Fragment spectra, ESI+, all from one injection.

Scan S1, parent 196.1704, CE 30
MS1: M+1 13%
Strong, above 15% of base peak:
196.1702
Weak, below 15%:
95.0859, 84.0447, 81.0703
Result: Composition C12H22NO+; not identified further. Confidence 1.00. RT = 77 s.
Annotated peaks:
81.0703 = C6H9+
84.0447 = C4H6NO+
95.0859 = C7H11+
196.1702 = precursor

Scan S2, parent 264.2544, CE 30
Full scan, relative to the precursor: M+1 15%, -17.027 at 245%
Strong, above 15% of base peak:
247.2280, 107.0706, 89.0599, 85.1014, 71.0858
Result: Ion C14H34NO3+, likely [M+NH4]+ of C14H30O3; structure open. Class: Organooxygen compounds. Confidence 0.98. RT = 78 s.
Annotated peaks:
71.0858 = C5H11+
85.1014 = C6H13+
107.0706 = C4H11O3+
247.2280 = C14H31O3+ loss of NH3
Chance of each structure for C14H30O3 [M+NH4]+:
2-(2-decoxyethoxy)ethanol, CCCCCCCCCCOCCOCCO: 0.30
2-[2-(8-methylnonoxy)ethoxy]ethanol, CC(C)CCCCCCCOCCOCCO: 0.07
not listed: 0.63

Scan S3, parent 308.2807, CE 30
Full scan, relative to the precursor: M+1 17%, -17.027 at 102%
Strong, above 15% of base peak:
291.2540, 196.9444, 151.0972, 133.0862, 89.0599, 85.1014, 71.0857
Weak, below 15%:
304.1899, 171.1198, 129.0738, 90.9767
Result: Ion C16H38NO4+, likely [M+NH4]+ of C16H34O4; structure open. Class: Organooxygen compounds. Confidence 0.95. RT = 78 s.
Annotated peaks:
71.0857 = C5H11+
85.1014 = C6H13+
151.0972 = C6H15O4+
291.2540 = C16H35O4+ loss of NH3
Chance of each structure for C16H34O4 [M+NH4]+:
2-[2-(2-decoxyethoxy)ethoxy]ethanol, CCCCCCCCCCOCCOCCOCCO: 0.49
2-[2-[2-(8-methylnonoxy)ethoxy]ethoxy]ethanol, CC(C)CCCCCCCOCCOCCOCCO: 0.14
2-[2-[2-(3-methylnonoxy)ethoxy]ethoxy]ethanol, CCCCCCC(C)CCOCCOCCOCCO: 0.06
2-[2-[2-(7-methylnonoxy)ethoxy]ethoxy]ethanol, CCC(C)CCCCCCOCCOCCOCCO: 0.04
not listed: 0.27

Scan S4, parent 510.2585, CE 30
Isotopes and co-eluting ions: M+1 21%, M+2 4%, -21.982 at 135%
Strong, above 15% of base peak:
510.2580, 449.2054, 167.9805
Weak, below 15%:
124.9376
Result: No annotation. RT = 78 s

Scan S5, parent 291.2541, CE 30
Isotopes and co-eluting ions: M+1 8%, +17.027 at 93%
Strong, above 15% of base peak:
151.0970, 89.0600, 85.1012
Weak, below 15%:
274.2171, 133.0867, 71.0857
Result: Composition C16H35O4+; not identified further. Class: Organooxygen compounds. Confidence 1.00. RT = 78 s.
Annotated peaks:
71.0857 = C5H11+
85.1012 = C6H13+
151.0970 = C6H15O4+

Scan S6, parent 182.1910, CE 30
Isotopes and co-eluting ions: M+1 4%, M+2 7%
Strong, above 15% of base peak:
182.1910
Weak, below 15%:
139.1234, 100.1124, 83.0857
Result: Composition C12H24N+; not identified further. Confidence 1.00. RT = 79 s.
Annotated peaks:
83.0857 = C6H11+ loss of C6H13N
100.1124 = C6H14N+ loss of C6H10
182.1910 = precursor

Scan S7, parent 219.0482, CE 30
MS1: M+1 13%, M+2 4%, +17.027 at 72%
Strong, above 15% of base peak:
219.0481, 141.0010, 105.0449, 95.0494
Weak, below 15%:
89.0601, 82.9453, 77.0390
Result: Composition C12H11O2S+; not identified further. Class: Benzene and substituted derivatives. Confidence 1.00. RT = 79 s.
Annotated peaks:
77.0390 = C6H5+
95.0494 = C6H7O+
141.0010 = C6H5O2S+ loss of C6H6
219.0481 = precursor

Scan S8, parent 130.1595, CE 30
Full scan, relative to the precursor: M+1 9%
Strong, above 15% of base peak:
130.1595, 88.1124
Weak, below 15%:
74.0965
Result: Composition C8H20N+; not identified further. Class: Organonitrogen compounds. Confidence 1.00. RT = 79 s.
Annotated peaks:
74.0965 = C4H12N+ loss of C4H8
88.1124 = C5H14N+ loss of C3H6
130.1595 = precursor

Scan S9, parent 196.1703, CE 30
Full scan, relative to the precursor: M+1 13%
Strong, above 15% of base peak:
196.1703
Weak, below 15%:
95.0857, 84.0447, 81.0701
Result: Composition C12H22NO+; not identified further. Confidence 1.00. RT = 79 s.
Annotated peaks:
81.0701 = C6H9+
84.0447 = C4H6NO+
95.0857 = C7H11+
196.1703 = precursor

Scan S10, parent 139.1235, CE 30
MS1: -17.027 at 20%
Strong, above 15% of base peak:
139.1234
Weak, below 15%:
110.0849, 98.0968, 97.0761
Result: Composition C8H15N2+; not identified further. Confidence 0.99. RT = 80 s.
Annotated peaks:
97.0761 = C5H9N2+ loss of C3H6
98.0968 = C6H12N+ loss of C2H3N
139.1234 = precursor

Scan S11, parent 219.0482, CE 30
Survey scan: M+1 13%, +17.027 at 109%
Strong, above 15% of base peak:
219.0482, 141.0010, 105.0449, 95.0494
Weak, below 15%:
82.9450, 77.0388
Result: Composition C12H11O2S+; not identified further. Class: Benzene and substituted derivatives. Confidence 1.00. RT = 81 s.
Annotated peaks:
77.0388 = C6H5+
95.0494 = C6H7O+
141.0010 = C6H5O2S+ loss of C6H6
219.0482 = precursor

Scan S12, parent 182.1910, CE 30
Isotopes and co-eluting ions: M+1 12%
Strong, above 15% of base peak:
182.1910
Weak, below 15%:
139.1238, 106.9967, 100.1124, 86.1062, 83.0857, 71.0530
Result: Composition C12H24N+; not identified further. Confidence 1.00. RT = 81 s.
Annotated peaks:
83.0857 = C6H11+ loss of C6H13N
100.1124 = C6H14N+ loss of C6H10
182.1910 = precursor

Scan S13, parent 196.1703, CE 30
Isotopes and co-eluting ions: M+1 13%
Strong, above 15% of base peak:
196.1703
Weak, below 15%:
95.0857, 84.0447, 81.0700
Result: Composition C12H22NO+; not identified further. Confidence 1.00. RT = 82 s.
Annotated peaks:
81.0700 = C6H9+
84.0447 = C4H6NO+
95.0857 = C7H11+
196.1703 = precursor

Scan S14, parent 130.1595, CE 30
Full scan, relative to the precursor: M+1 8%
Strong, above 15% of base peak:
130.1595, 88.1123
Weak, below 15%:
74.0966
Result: Composition C8H20N+; not identified further. Class: Organonitrogen compounds. Confidence 1.00. RT = 82 s.
Annotated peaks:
74.0966 = C4H12N+ loss of C4H8
88.1123 = C5H14N+ loss of C3H6
130.1595 = precursor

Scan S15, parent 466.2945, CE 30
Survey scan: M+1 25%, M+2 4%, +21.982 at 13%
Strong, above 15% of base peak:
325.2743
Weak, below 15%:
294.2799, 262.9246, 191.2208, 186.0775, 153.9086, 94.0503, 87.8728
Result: Fragments are those of a lysophosphatidylethanolamine. Mass fits LPE 17:1, C22H44NO7P, as [M+H]+. The chain is known only by its carbons and double bonds. RT = 82 s.
Annotated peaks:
94.0503 = C2H8NO3+
186.0775 = C8H12NO4+
294.2799 = C19H36NO+
325.2743 = C20H37O3+

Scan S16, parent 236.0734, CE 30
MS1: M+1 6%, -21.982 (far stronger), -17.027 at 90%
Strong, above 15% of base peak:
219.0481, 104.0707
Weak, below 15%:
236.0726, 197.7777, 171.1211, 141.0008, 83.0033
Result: Not annotated. RT = 83 s

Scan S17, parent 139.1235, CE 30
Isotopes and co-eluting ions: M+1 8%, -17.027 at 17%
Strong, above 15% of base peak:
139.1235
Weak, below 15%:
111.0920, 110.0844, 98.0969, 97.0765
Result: Composition C8H15N2+; not identified further. Confidence 1.00. RT = 83 s.
Annotated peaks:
97.0765 = C5H9N2+ loss of C3H6
98.0969 = C6H12N+ loss of C2H3N
111.0920 = C6H11N2+ loss of C2H4
139.1235 = precursor

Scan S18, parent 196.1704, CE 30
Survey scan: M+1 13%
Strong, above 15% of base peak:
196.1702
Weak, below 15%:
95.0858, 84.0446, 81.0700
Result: Composition C12H22NO+; not identified further. Confidence 1.00. RT = 84 s.
Annotated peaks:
81.0700 = C6H9+
84.0446 = C4H6NO+
95.0858 = C7H11+
196.1702 = precursor

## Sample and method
Organism: Homo sapiens
Instrument: Thermo Q Exactive Plus Orbitrap
Run details: material: jejunum lumen supernatant; method: CSH, positive mode; time: time point 1; factor: Time point 1
Title: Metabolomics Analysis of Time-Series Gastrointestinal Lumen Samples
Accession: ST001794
